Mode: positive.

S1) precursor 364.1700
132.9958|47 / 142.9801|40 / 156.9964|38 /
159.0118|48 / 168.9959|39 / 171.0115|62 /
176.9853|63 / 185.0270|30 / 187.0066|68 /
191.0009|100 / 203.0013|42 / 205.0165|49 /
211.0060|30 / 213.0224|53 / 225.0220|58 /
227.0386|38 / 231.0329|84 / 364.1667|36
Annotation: Not annotated. Observed at 7.8 min.

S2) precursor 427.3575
55.0547|4 = C4H7+ / 57.0704|5 = C4H9+ / 69.0703|25 = C5H9+ /
81.0702|6 = C6H9+ / 83.0858|13 = C6H11+ / 95.0857|6 = C7H11+ /
97.1014|7 = C7H13+ / 109.1014|4 / 149.0965|8 = C10H13O+ /
163.1118|6 = C11H15O+ / 165.0913|100 = C10H13O2+ / 166.0945|4 /
177.0916|6 = C11H13O2+ / 189.0912|4 = C12H13O2+ / 191.1073|9 = C12H15O2+ /
203.1072|7 = C13H15O2+ / 205.1223|12 = C13H17O2+ / 427.3595|7 = C29H47O2+ (precursor)
Annotation: C29H47O2+; most likely C29H46O2 as [M+H]+. No structure assigned. Class: Prenol lipids. Estimated probability 0.85. Observed at 8.0 min.
Structure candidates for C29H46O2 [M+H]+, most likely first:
  CC(C)=CCCC(C)=CCCC(C)CCCC1(C)CCc2c(C)c(O)c(C)c(C)c2O1, p=0.49
  something else, p=0.51

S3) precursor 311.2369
71.0858|8 = C5H11+ / 81.0702|12 = C6H9+ / 95.0860|11 = C7H11+ /
99.0805|8 = C6H11O+ / 109.1012|6 = C8H13+ / 131.0003|7 /
147.1168|6 = C11H15+ (C11H16O lost) / 159.0806|6 = C11H11O+ (C11H20 lost) / 169.1013|6 = C13H13+ (C9H18O lost) /
174.9901|7 / 185.0105|9 / 189.0055|22 /
203.0209|8 / 237.1636|5 = C18H21+ (C4H10O lost) / 267.2102|8 = C20H27+ (C2H4O lost) /
293.2267|42 = C22H29+ (H2O lost) / 294.2304|7 / 311.2367|100 = C22H31O+ (precursor)
Annotation: Ion formula C22H31O+; adduct and structure open. Estimated probability 0.97. Observed at 7.7 min.

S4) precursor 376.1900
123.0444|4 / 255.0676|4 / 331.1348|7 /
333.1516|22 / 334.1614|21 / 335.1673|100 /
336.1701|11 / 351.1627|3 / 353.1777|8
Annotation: No annotation. Observed at 7.9 min.

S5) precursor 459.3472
69.0703|9 = C5H9+ / 81.0702|10 = C6H9+ / 83.0857|5 = C6H11+ /
95.0857|10 = C7H11+ / 97.1015|6 = C7H13+ / 107.0858|5 = C8H11+ /
109.1013|7 = C8H13+ / 149.0962|12 = C10H13O+ / 163.1120|7 = C11H15O+ /
165.0914|100 = C10H13O2+ / 177.0914|11 = C11H13O2+ / 191.1073|9 = C12H15O2+ /
199.1125|7 = C14H15O+ / 203.1070|7 = C13H15O2+ / 205.1229|14 = C13H17O2+ /
413.3422|4 = C28H45O2+ (CH2O2 lost) / 419.1208|16 / 441.3397|8
Annotation: Ion formula C29H47O4+; adduct and structure open. Class: Prenol lipids. Estimated probability 1.00. Observed at 7.9 min.

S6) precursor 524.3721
59.0497|7 = C3H7O+ / 63.9415|4 / 74.9829|4 /
79.0785|4 / 86.0105|4 / 86.0966|10 = C5H12N+ /
90.9768|5 / 104.1071|69 = C5H14NO+ / 124.9999|4 = C2H6O4P+ /
184.0738|100 = C5H15NO4P+ / 266.1056|5 / 319.1480|5 /
330.8490|5 / 408.1031|4 / 409.3641|5 /
456.3791|5 / 509.7647|5
Annotation: LPC 18:0, C26H54NO7P, [M+H]+; lysophosphatidylcholine by its class-specific fragments. Observed at 8.1 min.

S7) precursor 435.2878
57.0340|5 = C3H5O+ / 57.0705|3 / 67.0547|8 = C5H7+ /
69.0704|7 = C5H9+ / 81.0703|14 = C6H9+ / 83.0859|9 = C6H11+ /
95.0858|17 = C7H11+ / 97.1014|8 = C7H13+ / 109.1014|12 = C8H13+ /
111.1171|3 / 113.0001|100 = CH6O4P+ / 123.1175|5 = C9H15+ /
169.0265|100 = C4H10O5P+ / 187.0372|9 = C4H12O6P+
Annotation: C22H44O6P+; most likely C22H43O6P as [M+H]+. No structure assigned. Estimated probability 0.98. Observed at 8.2 min.
Structure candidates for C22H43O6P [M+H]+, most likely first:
  CCCCCCCCC=CCCCCCCC=COCC(O)COP(=O)(O)OC (in silico), p=0.15
  something else, p=0.85

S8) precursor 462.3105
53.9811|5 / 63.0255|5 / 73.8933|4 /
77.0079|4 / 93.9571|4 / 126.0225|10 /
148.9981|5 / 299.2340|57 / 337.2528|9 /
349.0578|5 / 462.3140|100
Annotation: Unassigned. Observed at 8.0 min.

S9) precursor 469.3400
58.0690|3 / 130.0653|4 = C9H8N+ / 132.0812|4 /
144.0821|3 / 146.0602|17 = C9H8NO+ / 159.0924|45 = C10H11N2+ /
160.0945|3 / 174.9621|3 / 188.0708|100 = C11H10NO2+ /
205.0974|32 = C11H13N2O2+
Annotation: Ion formula C29H45N2O3+; adduct and structure open. Class: Carboxylic acids and derivatives. Estimated probability 1.00. Observed at 8.0 min.

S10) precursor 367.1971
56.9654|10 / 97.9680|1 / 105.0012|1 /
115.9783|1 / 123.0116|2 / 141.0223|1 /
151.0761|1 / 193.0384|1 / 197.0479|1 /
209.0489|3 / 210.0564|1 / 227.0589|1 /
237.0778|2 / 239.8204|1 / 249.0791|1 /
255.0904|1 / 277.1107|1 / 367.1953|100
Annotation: Not annotated. Observed at 7.7 min.

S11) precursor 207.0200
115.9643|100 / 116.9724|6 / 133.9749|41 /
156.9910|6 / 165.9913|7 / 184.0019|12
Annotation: Unknown. Observed at 8.1 min.

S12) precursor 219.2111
67.0546|17 = C5H7+ (C11H20 lost) / 69.0703|13 = C5H9+ (C11H18 lost) / 79.0546|12 = C6H7+ (C10H20 lost) /
81.0702|33 = C6H9+ (C10H18 lost) / 93.0701|35 = C7H9+ (C9H18 lost) / 95.0857|33 = C7H11+ (C9H16 lost) /
107.0858|36 = C8H11+ (C8H16 lost) / 109.1013|17 = C8H13+ (C8H14 lost) / 121.1014|57 = C9H13+ (C7H14 lost) /
123.1172|14 = C9H15+ (C7H12 lost) / 135.1170|61 = C10H15+ (C6H12 lost) / 137.1328|10 = C10H17+ (C6H10 lost) /
149.1329|44 = C11H17+ (C5H10 lost) / 155.9338|11 / 159.1172|8 /
163.1485|29 = C12H19+ (C4H8 lost) / 177.1639|11 = C13H21+ (C3H6 lost) / 219.2113|100 = C16H27+ (precursor)
Annotation: Ion formula C16H27+; adduct and structure open. Estimated probability 1.00. Observed at 7.7 min.

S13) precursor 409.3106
81.0702|12 = C6H9+ / 93.0701|10 = C7H9+ / 95.0855|15 = C7H11+ /
107.0857|13 = C8H11+ / 109.1013|10 = C8H13+ / 112.9999|17 /
135.1172|10 = C10H15+ / 151.0757|100 = C9H11O2+ / 165.0917|9 = C10H13O2+ /
169.0265|20 / 189.0917|20 = C12H13O2+ / 191.1075|24 = C12H15O2+ /
203.1066|16 = C13H15O2+ / 203.1798|10 = C15H23+ / 205.1239|13 /
367.1950|25 / 368.2003|10 / 409.3099|31 = C28H41O2+ (precursor)
Annotation: Ion formula C28H41O2+; adduct and structure open. Class: Prenol lipids. Estimated probability 0.99. Observed at 7.7 min.

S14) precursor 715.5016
59.0496|2 / 69.0702|4 = C5H9+ / 86.0967|100 = C5H12N+ /
87.0999|2 / 116.0709|26 = C5H10NO2+ / 120.0811|27 = C8H10N+ /
233.1644|6 = C14H21N2O+ / 263.1397|16 = C14H19N2O3+ / 435.3586|19 = C26H47N2O3+
Annotation: C40H67N4O7+; most likely C40H66N4O7 as [M+H]+. No structure assigned. Class: Polypeptides. Estimated probability 0.94. Observed at 7.9 min.

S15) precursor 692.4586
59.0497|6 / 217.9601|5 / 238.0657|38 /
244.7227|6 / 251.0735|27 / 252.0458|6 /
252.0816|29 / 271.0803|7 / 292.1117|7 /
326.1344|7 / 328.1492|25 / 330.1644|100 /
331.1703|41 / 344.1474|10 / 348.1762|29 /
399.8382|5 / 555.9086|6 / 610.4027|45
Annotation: Unassigned. Observed at 7.9 min.

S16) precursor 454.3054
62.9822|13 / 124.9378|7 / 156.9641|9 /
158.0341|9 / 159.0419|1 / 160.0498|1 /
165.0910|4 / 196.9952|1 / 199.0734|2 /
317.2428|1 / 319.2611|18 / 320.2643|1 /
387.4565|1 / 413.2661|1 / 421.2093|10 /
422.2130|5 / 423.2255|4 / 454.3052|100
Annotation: No annotation. Observed at 8.0 min.

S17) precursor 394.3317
57.0703|2 / 67.0545|6 = C5H7+ / 69.0702|5 = C5H9+ /
81.0700|11 = C6H9+ / 86.0967|100 = C5H12N+ / 95.0858|7 = C7H11+ /
97.1013|2 / 109.1013|4 = C8H13+ / 113.0000|6 /
123.0444|20 = C7H7O2+ / 132.1022|87 = C6H14NO2+ / 155.0106|7 /
169.0263|5 / 245.2267|2 = C18H29+ (C6H15NO3 lost) / 325.2121|7 /
326.2154|7 / 348.3279|5 / 394.3349|8 = C24H44NO3+ (precursor)
Annotation: C24H43NO3, seen as [M+H]+: FA 18:2 amide of leucine. Compound class: N-acyl amide. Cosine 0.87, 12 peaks. Observed at 7.9 min.

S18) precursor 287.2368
71.0860|8 = C5H11+ / 105.0702|23 = C8H9+ (C12H22O lost) / 117.0700|11 = C9H9+ (C11H22O lost) /
131.0858|24 = C10H11+ (C10H20O lost) / 133.1012|8 = C10H13+ (C10H18O lost) / 145.1013|11 = C11H13+ (C9H18O lost) /
157.1017|12 = C12H13+ (C8H18O lost) / 171.1169|15 = C13H15+ (C7H16O lost) / 185.1330|11 = C14H17+ (C6H14O lost) /
187.1481|8 = C14H19+ (C6H12O lost) / 199.1482|10 = C15H19+ (C5H12O lost) / 203.1798|11 = C15H23+ (C5H8O lost) /
213.1644|9 = C16H21+ (C4H10O lost) / 235.8957|13 / 243.2110|11 = C18H27+ (C2H4O lost) /
263.8906|12 / 269.2267|65 = C20H29+ (H2O lost) / 287.2372|100 = C20H31O+ (precursor)
Annotation: Ion formula C20H31O+; adduct and structure open. Estimated probability 1.00. Observed at 7.8 min.

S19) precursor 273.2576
69.0703|16 = C5H9+ / 81.0703|26 = C6H9+ (C14H24 lost) / 83.0857|8 = C6H11+ (C14H22 lost) /
95.0858|47 = C7H11+ (C13H22 lost) / 107.0858|23 = C8H11+ (C12H22 lost) / 109.1015|43 = C8H13+ (C12H20 lost) /
121.1013|35 = C9H13+ (C11H20 lost) / 123.1167|34 = C9H15+ (C11H18 lost) / 135.1171|29 = C10H15+ (C10H18 lost) /
149.1331|42 = C11H17+ (C9H16 lost) / 161.1331|21 = C12H17+ (C8H16 lost) / 163.1488|23 = C12H19+ (C8H14 lost) /
175.1484|18 = C13H19+ (C7H14 lost) / 177.1637|17 = C13H21+ (C7H12 lost) / 189.1646|19 = C14H21+ (C6H12 lost) /
203.1800|16 = C15H23+ (C5H10 lost) / 217.1958|24 = C16H25+ (C4H8 lost) / 273.2577|100 = C20H33+ (precursor)
Annotation: Ion formula C20H33+; adduct and structure open. Estimated probability 1.00. Observed at 8.1 min.

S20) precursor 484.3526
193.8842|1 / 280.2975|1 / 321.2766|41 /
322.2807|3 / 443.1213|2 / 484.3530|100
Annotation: No confident match or formula. Observed at 7.8 min.

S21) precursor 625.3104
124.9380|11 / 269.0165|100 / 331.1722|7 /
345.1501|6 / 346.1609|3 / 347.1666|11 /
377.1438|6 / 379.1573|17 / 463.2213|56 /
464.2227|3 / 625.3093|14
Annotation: No confident match or formula. Observed at 7.9 min.

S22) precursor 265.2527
55.0547|10 = C4H7+ / 57.0704|12 = C4H9+ / 67.0547|35 = C5H7+ (C13H26O lost) /
69.0704|72 = C5H9+ (C13H24O lost) / 81.0702|64 = C6H9+ (C12H24O lost) / 83.0857|57 = C6H11+ (C12H22O lost) /
93.0701|29 = C7H9+ (C11H24O lost) / 95.0857|66 = C7H11+ (C11H22O lost) / 97.1016|56 = C7H13+ (C11H20O lost) /
107.0855|11 = C8H11+ (C10H22O lost) / 109.1015|49 = C8H13+ (C10H20O lost) / 121.1016|68 = C9H13+ (C9H20O lost) /
135.1171|44 = C10H15+ (C8H18O lost) / 137.1328|11 = C10H17+ (C8H16O lost) / 149.1325|12 = C11H17+ (C7H16O lost) /
201.0060|26 / 247.2423|37 = C18H31+ (H2O lost) / 265.2533|100 = C18H33O+ (precursor)
Annotation: [M+H-H2O]+ of FA 18:1, C18H34O2; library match, given at the level the spectrum supports. Double-bond position and branching are not determined. Class: fatty acid. Observed at 7.8 min.

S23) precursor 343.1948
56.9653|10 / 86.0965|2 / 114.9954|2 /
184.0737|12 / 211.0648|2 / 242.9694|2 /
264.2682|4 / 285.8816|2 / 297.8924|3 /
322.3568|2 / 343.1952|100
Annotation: Not annotated. Observed at 7.8 min.

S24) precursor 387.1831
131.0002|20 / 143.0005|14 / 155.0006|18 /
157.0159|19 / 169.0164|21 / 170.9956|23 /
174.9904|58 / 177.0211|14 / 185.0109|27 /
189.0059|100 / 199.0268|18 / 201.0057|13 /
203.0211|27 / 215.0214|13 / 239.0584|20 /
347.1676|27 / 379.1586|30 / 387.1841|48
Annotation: Unassigned. Observed at 8.0 min.

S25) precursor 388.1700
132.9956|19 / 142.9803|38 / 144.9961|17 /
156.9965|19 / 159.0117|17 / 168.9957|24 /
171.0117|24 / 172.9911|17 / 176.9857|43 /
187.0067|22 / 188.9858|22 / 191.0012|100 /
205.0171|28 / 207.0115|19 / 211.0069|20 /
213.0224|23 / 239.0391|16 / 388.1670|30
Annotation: No confident match or formula. Observed at 7.8 min.

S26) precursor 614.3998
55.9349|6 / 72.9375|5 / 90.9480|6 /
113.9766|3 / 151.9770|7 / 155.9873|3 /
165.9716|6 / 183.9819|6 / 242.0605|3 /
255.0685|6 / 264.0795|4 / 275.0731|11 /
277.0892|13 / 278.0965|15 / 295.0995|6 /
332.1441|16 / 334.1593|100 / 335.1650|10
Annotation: Unassigned. Observed at 7.9 min.

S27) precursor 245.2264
81.0701|18 = C6H9+ (C12H20 lost) / 91.0543|11 = C7H7+ (C11H22 lost) / 93.0700|12 = C7H9+ (C11H20 lost) /
95.0857|21 = C7H11+ (C11H18 lost) / 105.0701|14 = C8H9+ (C10H20 lost) / 107.0857|11 = C8H11+ (C10H18 lost) /
109.1013|12 = C8H13+ (C10H16 lost) / 119.0857|20 = C9H11+ (C9H18 lost) / 121.1013|17 = C9H13+ (C9H16 lost) /
133.1014|29 = C10H13+ (C8H16 lost) / 135.1169|9 = C10H15+ (C8H14 lost) / 147.1170|26 = C11H15+ (C7H14 lost) /
149.1328|14 = C11H17+ (C7H12 lost) / 161.1327|26 = C12H17+ (C6H12 lost) / 163.1484|12 = C12H19+ (C6H10 lost) /
175.1485|21 = C13H19+ (C5H10 lost) / 189.1642|11 = C14H21+ (C4H8 lost) / 245.2267|100 = C18H29+ (precursor)
Annotation: Ion formula C18H29+; adduct and structure open. Estimated probability 1.00. Observed at 8.0 min.

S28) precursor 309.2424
57.0704|7 = C4H9+ / 67.0546|7 = C5H7+ / 69.0702|7 = C5H9+ /
71.0859|18 = C5H11+ / 79.0546|7 = C6H7+ / 81.0702|8 = C6H9+ /
83.0860|8 = C6H11+ / 93.0701|19 = C7H9+ / 95.0857|18 = C7H11+ /
99.0806|9 = C6H11O+ / 105.0702|7 = C8H9+ / 107.0859|7 = C8H11+ /
109.1013|9 = C8H13+ / 121.1014|9 = C9H13+ (C10H20O3 lost) / 165.1276|20 = C11H17O+ (C8H16O2 lost) /
277.2143|6 / 291.2324|22 = C19H31O2+ (H2O lost) / 309.2429|100 = C19H33O3+ (precursor)
Annotation: Ion formula C19H33O3+; adduct and structure open. Estimated probability 1.00. Observed at 7.8 min.

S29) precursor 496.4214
89.0599|100 / 104.1072|9 / 107.0706|3 /
133.0862|56 / 177.1125|15 / 184.0736|10 /
195.1233|3 / 239.1493|2 / 283.1754|40 = C12H27O7+ /
284.1789|3
Annotation: C26H58NO7+; most likely C26H54O7 as [M+NH4]+. No structure assigned. Class: Organooxygen compounds. Estimated probability 0.91. Observed at 7.8 min.
Structure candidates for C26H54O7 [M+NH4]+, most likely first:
  3,6,9,12,15,18-Hexaoxadotriacontan-1-ol, CCCCCCCCCCCCCCOCCOCCOCCOCCOCCOCCO, p=0.30
  CCCCCCCCCCCCC(C)OCCOCCOCCOCCOCCOCCO (in silico), p=0.07
  something else, p=0.63

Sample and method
Sample origin: Mus musculus
Mass spectrometer: Q Exactive
Sample: extract: methanol-water (1:1); material: caecum; method: reverse phase C18, positive ESI, Q Exactive
Title: ABX 3D Mouse Plates 1-16
Keywords: 3DMouse
